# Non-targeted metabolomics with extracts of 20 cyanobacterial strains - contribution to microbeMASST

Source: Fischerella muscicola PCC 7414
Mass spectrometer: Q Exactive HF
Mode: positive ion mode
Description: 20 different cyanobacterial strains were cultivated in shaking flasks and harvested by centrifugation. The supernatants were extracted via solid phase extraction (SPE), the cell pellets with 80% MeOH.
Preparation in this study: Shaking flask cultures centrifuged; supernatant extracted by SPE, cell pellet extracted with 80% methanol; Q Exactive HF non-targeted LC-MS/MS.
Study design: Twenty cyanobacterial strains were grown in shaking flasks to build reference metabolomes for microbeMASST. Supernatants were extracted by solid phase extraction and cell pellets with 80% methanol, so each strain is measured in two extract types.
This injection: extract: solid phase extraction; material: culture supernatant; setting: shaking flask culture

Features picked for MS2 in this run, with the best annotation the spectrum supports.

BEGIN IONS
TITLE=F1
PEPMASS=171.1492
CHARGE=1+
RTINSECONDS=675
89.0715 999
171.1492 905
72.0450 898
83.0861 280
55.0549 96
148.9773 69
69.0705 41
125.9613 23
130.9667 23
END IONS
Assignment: Likely formula C9H18N2O ([M+H]+, ion C9H19N2O+). (p = 0.90).
Peak formulas, by exact mass: 55.0549 C4H7+; 69.0705 C5H9+; 72.0450 C3H6NO+ (C6H13N lost); 83.0861 C6H11+ (C3H8N2O lost); 89.0715 C3H9N2O+ (C6H10 lost); 171.1492 C9H19N2O+ (precursor)
Candidates for C9H18N2O [M+H]+, with the chance of each: 0.28 3-Cyclohexyl-1,1-dimethylurea, CN(C)C(=O)NC1CCCCC1; 0.72 none of these

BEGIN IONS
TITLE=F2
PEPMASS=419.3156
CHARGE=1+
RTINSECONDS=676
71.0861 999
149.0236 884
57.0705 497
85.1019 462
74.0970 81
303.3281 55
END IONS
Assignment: Level 4: C26H43O4+.
Peak formulas, by exact mass: 57.0705 C4H9+; 71.0861 C5H11+; 85.1019 C6H13+; 149.0236 C8H5O3+

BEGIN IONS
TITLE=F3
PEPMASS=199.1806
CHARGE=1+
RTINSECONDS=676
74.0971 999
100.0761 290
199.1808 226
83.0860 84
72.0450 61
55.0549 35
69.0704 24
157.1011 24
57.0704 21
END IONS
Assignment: Likely formula C11H22N2O ([M+H]+, ion C11H23N2O+). (p = 0.96).
Peak formulas, by exact mass: 72.0450 C3H6NO+; 74.0971 C4H12N+; 83.0860 C6H11+; 100.0761 C5H10NO+ (C6H13N lost); 199.1808 C11H23N2O+ (precursor)
Candidates for C11H22N2O [M+H]+, with the chance of each: 0.20 3-cyclohexyl-1,1-diethylurea, CCN(CC)C(=O)NC1CCCCC1; 0.80 none of these

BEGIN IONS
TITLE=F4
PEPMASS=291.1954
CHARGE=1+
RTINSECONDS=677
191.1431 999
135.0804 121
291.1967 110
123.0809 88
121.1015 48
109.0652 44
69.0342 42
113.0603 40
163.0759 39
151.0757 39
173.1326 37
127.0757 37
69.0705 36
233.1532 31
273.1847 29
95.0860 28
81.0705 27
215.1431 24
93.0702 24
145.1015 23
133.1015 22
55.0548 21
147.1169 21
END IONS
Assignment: Composition C18H27O3+; not identified further. (p = 1.00).
Peak formulas, by exact mass: 69.0342 C4H5O+; 109.0652 C7H9O+; 113.0603 C6H9O2+; 121.1015 C9H13+; 123.0809 C8H11O+; 135.0804 C9H11O+; 191.1431 C13H19O+; 291.1967 C18H27O3+ (precursor)

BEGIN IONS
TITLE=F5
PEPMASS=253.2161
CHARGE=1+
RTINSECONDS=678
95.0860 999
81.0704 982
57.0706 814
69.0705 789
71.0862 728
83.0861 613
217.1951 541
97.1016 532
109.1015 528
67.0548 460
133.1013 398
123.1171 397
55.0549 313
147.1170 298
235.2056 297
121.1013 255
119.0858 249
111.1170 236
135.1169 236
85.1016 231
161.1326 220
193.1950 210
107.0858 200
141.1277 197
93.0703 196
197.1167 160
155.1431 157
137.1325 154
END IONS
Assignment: Composition C16H29O2+; not identified further. (p = 1.00).
Peak formulas, by exact mass: 55.0549 C4H7+; 57.0706 C4H9+; 67.0548 C5H7+; 69.0705 C5H9+; 71.0862 C5H11+; 81.0704 C6H9+; 83.0861 C6H11+; 85.1016 C6H13+; 93.0703 C7H9+; 95.0860 C7H11+; 97.1016 C7H13+; 107.0858 C8H11+; 109.1015 C8H13+; 111.1170 C8H15+; 119.0858 C9H11+; 121.1013 C9H13+; 123.1171 C9H15+; 133.1013 C10H13+; 135.1169 C10H15+; 137.1325 C10H17+; 141.1277 C9H17O+; 155.1431 C10H19O+ (C6H10O lost); 193.1950 C14H25+ (C2H4O2 lost); 217.1951 C16H25+ (2 H2O lost); 235.2056 C16H27O+ (H2O lost)

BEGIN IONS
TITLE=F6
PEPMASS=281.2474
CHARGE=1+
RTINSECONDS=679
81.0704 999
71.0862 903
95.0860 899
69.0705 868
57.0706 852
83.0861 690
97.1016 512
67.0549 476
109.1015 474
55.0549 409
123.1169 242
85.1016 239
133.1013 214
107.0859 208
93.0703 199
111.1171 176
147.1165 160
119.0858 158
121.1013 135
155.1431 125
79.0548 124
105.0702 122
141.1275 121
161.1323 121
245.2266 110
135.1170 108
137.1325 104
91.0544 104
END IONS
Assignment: Composition C18H33O2+; not identified further. (p = 1.00).
Peak formulas, by exact mass: 55.0549 C4H7+; 57.0706 C4H9+; 67.0549 C5H7+; 69.0705 C5H9+; 71.0862 C5H11+; 79.0548 C6H7+; 81.0704 C6H9+; 83.0861 C6H11+; 85.1016 C6H13+; 91.0544 C7H7+; 93.0703 C7H9+; 95.0860 C7H11+; 97.1016 C7H13+; 105.0702 C8H9+; 107.0859 C8H11+; 109.1015 C8H13+; 111.1171 C8H15+; 119.0858 C9H11+; 121.1013 C9H13+; 123.1169 C9H15+; 133.1013 C10H13+; 135.1170 C10H15+; 137.1325 C10H17+; 141.1275 C9H17O+; 147.1165 C11H15+; 155.1431 C10H19O+; 245.2266 C18H29+ (2 H2O lost)
Candidates for C18H34O3 [M+H-H2O]+, with the chance of each: 0.30 10-Oxooctadecanoic acid, CCCCCCCCC(=O)CCCCCCCCC(=O)O; 0.03 FA 18:1+1O, CCCCCCCCC1OC1CCCCCCCC(=O)O; 0.67 none of these

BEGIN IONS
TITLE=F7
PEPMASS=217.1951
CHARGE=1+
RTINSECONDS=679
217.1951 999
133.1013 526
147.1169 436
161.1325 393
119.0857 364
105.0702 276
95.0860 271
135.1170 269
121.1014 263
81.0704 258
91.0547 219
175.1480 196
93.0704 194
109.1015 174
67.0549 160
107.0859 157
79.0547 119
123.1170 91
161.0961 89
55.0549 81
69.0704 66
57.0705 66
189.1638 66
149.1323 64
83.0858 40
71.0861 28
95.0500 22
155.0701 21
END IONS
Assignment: Composition C16H25+; not identified further. (p = 1.00).
Peak formulas, by exact mass: 55.0549 C4H7+; 57.0705 C4H9+; 67.0549 C5H7+; 69.0704 C5H9+; 71.0861 C5H11+; 79.0547 C6H7+; 81.0704 C6H9+; 83.0858 C6H11+; 91.0547 C7H7+; 93.0704 C7H9+; 95.0860 C7H11+; 105.0702 C8H9+; 107.0859 C8H11+; 109.1015 C8H13+; 119.0857 C9H11+ (C7H14 lost); 121.1014 C9H13+ (C7H12 lost); 123.1170 C9H15+ (C7H10 lost); 133.1013 C10H13+ (C6H12 lost); 135.1170 C10H15+ (C6H10 lost); 147.1169 C11H15+ (C5H10 lost); 149.1323 C11H17+ (C5H8 lost); 161.1325 C12H17+ (C4H8 lost); 175.1480 C13H19+ (C3H6 lost); 189.1638 C14H21+ (C2H4 lost); 217.1951 C16H25+ (precursor)

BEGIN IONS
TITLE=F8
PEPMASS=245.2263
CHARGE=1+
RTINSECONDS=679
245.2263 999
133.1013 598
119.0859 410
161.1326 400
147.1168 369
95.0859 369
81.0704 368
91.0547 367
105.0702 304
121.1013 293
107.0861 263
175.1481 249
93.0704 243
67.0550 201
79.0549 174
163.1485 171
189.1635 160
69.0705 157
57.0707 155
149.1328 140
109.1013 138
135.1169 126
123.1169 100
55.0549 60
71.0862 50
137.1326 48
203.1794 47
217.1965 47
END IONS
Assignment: Composition C18H29+; not identified further. (p = 1.00).
Peak formulas, by exact mass: 55.0549 C4H7+; 57.0707 C4H9+; 67.0550 C5H7+; 69.0705 C5H9+; 71.0862 C5H11+; 79.0549 C6H7+; 81.0704 C6H9+; 91.0547 C7H7+; 93.0704 C7H9+; 95.0859 C7H11+; 105.0702 C8H9+; 107.0861 C8H11+; 109.1013 C8H13+; 119.0859 C9H11+; 121.1013 C9H13+; 123.1169 C9H15+; 133.1013 C10H13+; 135.1169 C10H15+; 137.1326 C10H17+; 147.1168 C11H15+ (C7H14 lost); 149.1328 C11H17+ (C7H12 lost); 161.1326 C12H17+ (C6H12 lost); 163.1485 C12H19+ (C6H10 lost); 175.1481 C13H19+ (C5H10 lost); 189.1635 C14H21+ (C4H8 lost); 203.1794 C15H23+ (C3H6 lost); 217.1965 C16H25+ (C2H4 lost); 245.2263 C18H29+ (precursor)

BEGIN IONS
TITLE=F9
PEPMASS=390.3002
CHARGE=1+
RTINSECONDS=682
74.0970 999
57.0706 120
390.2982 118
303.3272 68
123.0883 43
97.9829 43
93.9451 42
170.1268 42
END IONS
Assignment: Composition C24H40NO3+; not identified further. (p = 0.96).
Peak formulas, by exact mass: 57.0706 C4H9+; 74.0970 C4H12N+; 390.2982 C24H40NO3+ (precursor)

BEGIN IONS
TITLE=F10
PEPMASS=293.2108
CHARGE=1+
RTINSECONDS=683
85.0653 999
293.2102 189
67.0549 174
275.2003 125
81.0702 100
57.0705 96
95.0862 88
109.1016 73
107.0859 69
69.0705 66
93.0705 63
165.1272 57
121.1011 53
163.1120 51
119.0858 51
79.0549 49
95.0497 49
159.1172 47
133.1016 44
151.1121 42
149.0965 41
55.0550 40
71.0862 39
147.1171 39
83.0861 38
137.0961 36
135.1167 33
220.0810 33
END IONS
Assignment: Composition C18H29O3+; not identified further. (p = 1.00).
Peak formulas, by exact mass: 57.0705 C4H9+; 67.0549 C5H7+; 69.0705 C5H9+; 79.0549 C6H7+; 81.0702 C6H9+; 85.0653 C5H9O+; 93.0705 C7H9+; 95.0497 C6H7O+; 95.0862 C7H11+; 107.0859 C8H11+; 109.1016 C8H13+; 119.0858 C9H11+; 121.1011 C9H13+; 133.1016 C10H13+; 149.0965 C10H13O+; 151.1121 C10H15O+; 159.1172 C12H15+; 163.1120 C11H15O+; 165.1272 C11H17O+; 275.2003 C18H27O2+ (H2O lost); 293.2102 C18H29O3+ (precursor)

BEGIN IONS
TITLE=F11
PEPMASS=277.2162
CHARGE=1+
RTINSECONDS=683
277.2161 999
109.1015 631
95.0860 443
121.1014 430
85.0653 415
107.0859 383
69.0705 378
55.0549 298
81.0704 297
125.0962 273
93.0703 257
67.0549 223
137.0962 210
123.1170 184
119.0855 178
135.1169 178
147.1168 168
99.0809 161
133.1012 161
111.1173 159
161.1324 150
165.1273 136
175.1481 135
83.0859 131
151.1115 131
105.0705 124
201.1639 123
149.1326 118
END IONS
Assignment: Composition C18H29O2+; not identified further. (p = 1.00).
Peak formulas, by exact mass: 55.0549 C4H7+; 67.0549 C5H7+; 69.0705 C5H9+; 81.0704 C6H9+; 83.0859 C6H11+; 85.0653 C5H9O+; 93.0703 C7H9+; 95.0860 C7H11+; 99.0809 C6H11O+; 105.0705 C8H9+; 107.0859 C8H11+; 109.1015 C8H13+; 111.1173 C8H15+; 119.0855 C9H11+; 121.1014 C9H13+; 123.1170 C9H15+; 125.0962 C8H13O+; 133.1012 C10H13+; 135.1169 C10H15+; 137.0962 C9H13O+; 147.1168 C11H15+; 149.1326 C11H17+; 151.1115 C10H15O+; 161.1324 C12H17+; 165.1273 C11H17O+; 175.1481 C13H19+; 201.1639 C15H21+ (C3H8O2 lost); 277.2161 C18H29O2+ (precursor)

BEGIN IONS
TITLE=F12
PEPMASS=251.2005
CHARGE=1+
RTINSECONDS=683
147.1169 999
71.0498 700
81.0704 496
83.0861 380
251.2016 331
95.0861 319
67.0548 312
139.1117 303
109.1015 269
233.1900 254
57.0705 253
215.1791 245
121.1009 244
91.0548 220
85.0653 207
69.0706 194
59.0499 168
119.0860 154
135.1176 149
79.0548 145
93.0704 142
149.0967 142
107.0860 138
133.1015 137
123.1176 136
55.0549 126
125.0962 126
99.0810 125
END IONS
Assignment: Composition C16H27O2+; not identified further. (p = 1.00).
Peak formulas, by exact mass: 55.0549 C4H7+; 57.0705 C4H9+; 59.0499 C3H7O+; 67.0548 C5H7+; 69.0706 C5H9+; 71.0498 C4H7O+; 79.0548 C6H7+; 81.0704 C6H9+; 83.0861 C6H11+; 85.0653 C5H9O+; 91.0548 C7H7+; 93.0704 C7H9+; 95.0861 C7H11+; 99.0810 C6H11O+; 107.0860 C8H11+; 109.1015 C8H13+; 119.0860 C9H11+; 121.1009 C9H13+; 123.1176 C9H15+; 125.0962 C8H13O+; 133.1015 C10H13+; 135.1176 C10H15+; 139.1117 C9H15O+; 147.1169 C11H15+; 149.0967 C10H13O+; 215.1791 C16H23+ (2 H2O lost); 233.1900 C16H25O+ (H2O lost); 251.2016 C16H27O2+ (precursor)

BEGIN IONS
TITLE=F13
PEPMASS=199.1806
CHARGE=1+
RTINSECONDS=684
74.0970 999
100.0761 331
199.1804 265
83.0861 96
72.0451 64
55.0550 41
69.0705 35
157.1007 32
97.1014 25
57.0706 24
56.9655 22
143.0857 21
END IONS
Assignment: Likely formula C11H22N2O ([M+H]+, ion C11H23N2O+). (p = 0.96).
Peak formulas, by exact mass: 55.0550 C4H7+; 72.0451 C3H6NO+; 74.0970 C4H12N+; 83.0861 C6H11+; 100.0761 C5H10NO+ (C6H13N lost); 199.1804 C11H23N2O+ (precursor)
Candidates for C11H22N2O [M+H]+, with the chance of each: 0.20 3-cyclohexyl-1,1-diethylurea, CCN(CC)C(=O)NC1CCCCC1; 0.80 none of these

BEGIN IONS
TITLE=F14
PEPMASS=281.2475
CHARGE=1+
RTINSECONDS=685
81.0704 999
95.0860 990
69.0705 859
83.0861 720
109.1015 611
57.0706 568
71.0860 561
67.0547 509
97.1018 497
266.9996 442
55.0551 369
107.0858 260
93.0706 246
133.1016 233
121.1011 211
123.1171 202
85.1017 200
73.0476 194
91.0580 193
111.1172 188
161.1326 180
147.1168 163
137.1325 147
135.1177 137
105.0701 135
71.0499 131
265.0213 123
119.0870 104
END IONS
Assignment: Composition C18H33O2+; not identified further. (p = 1.00).
Peak formulas, by exact mass: 55.0551 C4H7+; 57.0706 C4H9+; 67.0547 C5H7+; 69.0705 C5H9+; 71.0499 C4H7O+; 71.0860 C5H11+; 81.0704 C6H9+; 83.0861 C6H11+; 85.1017 C6H13+; 93.0706 C7H9+; 95.0860 C7H11+; 97.1018 C7H13+; 105.0701 C8H9+; 107.0858 C8H11+; 109.1015 C8H13+; 111.1172 C8H15+; 121.1011 C9H13+; 123.1171 C9H15+; 133.1016 C10H13+; 135.1177 C10H15+; 137.1325 C10H17+; 147.1168 C11H15+

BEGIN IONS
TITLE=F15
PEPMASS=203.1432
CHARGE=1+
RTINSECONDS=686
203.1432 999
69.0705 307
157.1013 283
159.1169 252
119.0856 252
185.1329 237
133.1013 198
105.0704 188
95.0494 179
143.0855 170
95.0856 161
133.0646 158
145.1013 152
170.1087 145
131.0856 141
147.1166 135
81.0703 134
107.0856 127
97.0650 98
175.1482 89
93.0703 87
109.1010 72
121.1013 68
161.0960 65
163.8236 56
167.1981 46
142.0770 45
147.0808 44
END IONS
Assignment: Composition C14H19O+; not identified further. (p = 1.00).
Peak formulas, by exact mass: 69.0705 C5H9+; 81.0703 C6H9+; 93.0703 C7H9+; 95.0494 C6H7O+; 95.0856 C7H11+; 97.0650 C6H9O+; 105.0704 C8H9+ (C6H10O lost); 107.0856 C8H11+ (C6H8O lost); 109.1010 C8H13+ (C6H6O lost); 119.0856 C9H11+ (C5H8O lost); 121.1013 C9H13+ (C5H6O lost); 131.0856 C10H11+ (C4H8O lost); 133.0646 C9H9O+ (C5H10 lost); 133.1013 C10H13+ (C4H6O lost); 143.0855 C11H11+ (C3H8O lost); 145.1013 C11H13+ (C3H6O lost); 147.0808 C10H11O+ (C4H8 lost); 147.1166 C11H15+ (C3H4O lost); 157.1013 C12H13+ (C2H6O lost); 159.1169 C12H15+ (C2H4O lost); 161.0960 C11H13O+ (C3H6 lost); 170.1087 C13H14+•; 175.1482 C13H19+ (CO lost); 185.1329 C14H17+ (H2O lost); 203.1432 C14H19O+ (precursor)

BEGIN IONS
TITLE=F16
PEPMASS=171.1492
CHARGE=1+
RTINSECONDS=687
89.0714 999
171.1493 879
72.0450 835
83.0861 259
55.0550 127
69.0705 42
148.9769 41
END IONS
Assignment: Likely formula C9H18N2O ([M+H]+, ion C9H19N2O+). (p = 0.90).
Peak formulas, by exact mass: 55.0550 C4H7+; 69.0705 C5H9+; 72.0450 C3H6NO+ (C6H13N lost); 83.0861 C6H11+ (C3H8N2O lost); 89.0714 C3H9N2O+ (C6H10 lost); 171.1493 C9H19N2O+ (precursor)
Candidates for C9H18N2O [M+H]+, with the chance of each: 0.28 3-Cyclohexyl-1,1-dimethylurea, CN(C)C(=O)NC1CCCCC1; 0.72 none of these

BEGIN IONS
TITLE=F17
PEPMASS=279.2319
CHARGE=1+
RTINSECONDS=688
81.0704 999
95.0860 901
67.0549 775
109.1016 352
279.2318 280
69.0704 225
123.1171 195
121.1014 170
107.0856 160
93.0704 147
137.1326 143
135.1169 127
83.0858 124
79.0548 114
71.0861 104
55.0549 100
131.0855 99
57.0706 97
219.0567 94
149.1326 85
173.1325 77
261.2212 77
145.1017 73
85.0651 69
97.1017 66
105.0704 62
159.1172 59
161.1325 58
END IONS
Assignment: Composition C18H31O2+; not identified further. (p = 1.00).
Peak formulas, by exact mass: 55.0549 C4H7+; 57.0706 C4H9+; 67.0549 C5H7+; 69.0704 C5H9+; 71.0861 C5H11+; 79.0548 C6H7+; 81.0704 C6H9+; 83.0858 C6H11+; 85.0651 C5H9O+; 93.0704 C7H9+; 95.0860 C7H11+; 97.1017 C7H13+; 105.0704 C8H9+; 107.0856 C8H11+; 109.1016 C8H13+; 121.1014 C9H13+; 123.1171 C9H15+; 131.0855 C10H11+; 135.1169 C10H15+; 137.1326 C10H17+; 145.1017 C11H13+; 149.1326 C11H17+; 161.1325 C12H17+; 261.2212 C18H29O+ (H2O lost); 279.2318 C18H31O2+ (precursor)

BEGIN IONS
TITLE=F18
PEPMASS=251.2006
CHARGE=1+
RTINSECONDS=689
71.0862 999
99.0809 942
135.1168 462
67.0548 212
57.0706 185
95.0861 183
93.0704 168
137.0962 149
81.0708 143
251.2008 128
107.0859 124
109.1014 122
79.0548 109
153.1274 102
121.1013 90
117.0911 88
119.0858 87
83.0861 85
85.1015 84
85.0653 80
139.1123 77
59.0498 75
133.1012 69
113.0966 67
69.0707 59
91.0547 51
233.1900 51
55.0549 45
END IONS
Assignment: Composition C16H27O2+; not identified further. (p = 1.00).
Peak formulas, by exact mass: 55.0549 C4H7+; 57.0706 C4H9+; 59.0498 C3H7O+; 67.0548 C5H7+; 69.0707 C5H9+; 71.0862 C5H11+; 79.0548 C6H7+; 81.0708 C6H9+; 83.0861 C6H11+; 85.0653 C5H9O+; 85.1015 C6H13+; 91.0547 C7H7+; 93.0704 C7H9+; 95.0861 C7H11+; 99.0809 C6H11O+; 107.0859 C8H11+; 109.1014 C8H13+; 113.0966 C7H13O+; 117.0911 C6H13O2+; 119.0858 C9H11+; 121.1013 C9H13+; 133.1012 C10H13+; 135.1168 C10H15+; 137.0962 C9H13O+; 139.1123 C9H15O+; 153.1274 C10H17O+ (C6H10O lost); 233.1900 C16H25O+ (H2O lost); 251.2008 C16H27O2+ (precursor)
Candidates for C16H26O2 [M+H]+, with the chance of each: 0.24 (6,6-dimethyl-2-bicyclo[3.1.1]hept-2-enyl)methyl hexanoate, CCCCCC(=O)OCC1=CCC2CC1C2(C)C; 0.13 hexadeca-7,9-diene-6,11-dione, CCCCCC(=O)C=CC=CC(=O)CCCCC; 0.03 2-adamantyl hexanoate, CCCCCC(=O)OC1C2CC3CC(C2)CC1C3; 0.60 none of these

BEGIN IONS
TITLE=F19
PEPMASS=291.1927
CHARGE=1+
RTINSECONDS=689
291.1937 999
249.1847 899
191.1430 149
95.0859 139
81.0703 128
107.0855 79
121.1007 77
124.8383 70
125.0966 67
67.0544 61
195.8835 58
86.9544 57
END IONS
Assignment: Composition C16H28NaO3+; not identified further. This ion alone may not settle the call. (p = 0.94).
Peak formulas, by exact mass: 67.0544 C5H7+; 81.0703 C6H9+; 95.0859 C7H11+; 107.0855 C8H11+; 121.1007 C9H13+; 125.0966 C8H13O+; 191.1430 C13H19O+; 249.1847 C16H25O2+ (H3NaO lost); 291.1937 C16H28NaO3+ (precursor)

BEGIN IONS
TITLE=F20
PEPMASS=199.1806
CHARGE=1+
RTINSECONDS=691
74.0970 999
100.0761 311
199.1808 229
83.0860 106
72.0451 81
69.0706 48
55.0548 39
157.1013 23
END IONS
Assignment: Likely formula C11H22N2O ([M+H]+, ion C11H23N2O+). Class: Organic carbonic acids and derivatives. (p = 0.96).
Peak formulas, by exact mass: 69.0706 C5H9+; 72.0451 C3H6NO+; 74.0970 C4H12N+; 83.0860 C6H11+; 100.0761 C5H10NO+ (C6H13N lost); 199.1808 C11H23N2O+ (precursor)
Candidates for C11H22N2O [M+H]+, with the chance of each: 0.20 3-cyclohexyl-1,1-diethylurea, CCN(CC)C(=O)NC1CCCCC1; 0.80 none of these

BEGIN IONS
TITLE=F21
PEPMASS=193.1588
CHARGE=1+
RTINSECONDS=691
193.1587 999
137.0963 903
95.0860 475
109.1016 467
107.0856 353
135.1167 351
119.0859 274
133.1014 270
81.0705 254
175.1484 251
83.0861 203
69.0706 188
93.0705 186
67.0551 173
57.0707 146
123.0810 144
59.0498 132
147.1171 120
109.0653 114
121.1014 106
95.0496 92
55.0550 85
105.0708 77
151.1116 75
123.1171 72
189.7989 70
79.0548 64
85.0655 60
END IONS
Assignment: Likely formula C13H20O ([M+H]+, ion C13H21O+). (p = 0.80).
Peak formulas, by exact mass: 55.0550 C4H7+; 57.0707 C4H9+; 59.0498 C3H7O+; 67.0551 C5H7+; 69.0706 C5H9+; 79.0548 C6H7+; 81.0705 C6H9+; 83.0861 C6H11+; 85.0655 C5H9O+; 93.0705 C7H9+; 95.0496 C6H7O+ (C7H14 lost); 95.0860 C7H11+ (C6H10O lost); 105.0708 C8H9+ (C5H12O lost); 107.0856 C8H11+ (C5H10O lost); 109.0653 C7H9O+ (C6H12 lost); 109.1016 C8H13+ (C5H8O lost); 119.0859 C9H11+ (C4H10O lost); 121.1014 C9H13+ (C4H8O lost); 123.0810 C8H11O+ (C5H10 lost); 123.1171 C9H15+ (C4H6O lost); 133.1014 C10H13+ (C3H8O lost); 135.1167 C10H15+ (C3H6O lost); 137.0963 C9H13O+ (C4H8 lost); 147.1171 C11H15+ (C2H6O lost); 151.1116 C10H15O+ (C3H6 lost); 175.1484 C13H19+ (H2O lost); 193.1587 C13H21O+ (precursor)
Candidates for C13H20O [M+H]+, with the chance of each: 0.29 beta-ionone, CC(=O)C=CC1=C(C)CCCC1(C)C; 0.04 2-methyl-3-(2,6,6-trimethylcyclohex-2-en-1-yl)prop-2-enal, CC(C=O)=CC1C(C)=CCCC1(C)C; 0.04 3a,6-dimethyl-6a-propan-2-yl-3,4-dihydro-1H-pentalen-2-one, CC1=CCC2(C)CC(=O)CC12C(C)C; 0.03 CC(C)=C1CCC2(C)CC(=O)CC12C; 0.60 none of these

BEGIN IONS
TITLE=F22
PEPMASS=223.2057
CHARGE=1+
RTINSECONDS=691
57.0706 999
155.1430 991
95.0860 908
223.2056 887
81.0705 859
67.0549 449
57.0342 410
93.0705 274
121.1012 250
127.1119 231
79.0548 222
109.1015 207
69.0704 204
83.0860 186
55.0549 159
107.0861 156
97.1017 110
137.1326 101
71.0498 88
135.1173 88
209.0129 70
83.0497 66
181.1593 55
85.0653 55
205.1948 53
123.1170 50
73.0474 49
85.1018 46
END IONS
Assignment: Composition C15H27O+; not identified further. (p = 1.00).
Peak formulas, by exact mass: 55.0549 C4H7+; 57.0342 C3H5O+; 57.0706 C4H9+; 67.0549 C5H7+; 69.0704 C5H9+; 71.0498 C4H7O+; 79.0548 C6H7+; 81.0705 C6H9+; 83.0497 C5H7O+; 83.0860 C6H11+; 85.0653 C5H9O+; 85.1018 C6H13+; 93.0705 C7H9+; 95.0860 C7H11+; 97.1017 C7H13+; 107.0861 C8H11+; 109.1015 C8H13+; 121.1012 C9H13+; 123.1170 C9H15+; 127.1119 C8H15O+ (C7H12 lost); 135.1173 C10H15+ (C5H12O lost); 137.1326 C10H17+ (C5H10O lost); 155.1430 C10H19O+ (C5H8 lost); 181.1593 C12H21O+ (C3H6 lost); 205.1948 C15H25+ (H2O lost); 223.2056 C15H27O+ (precursor)
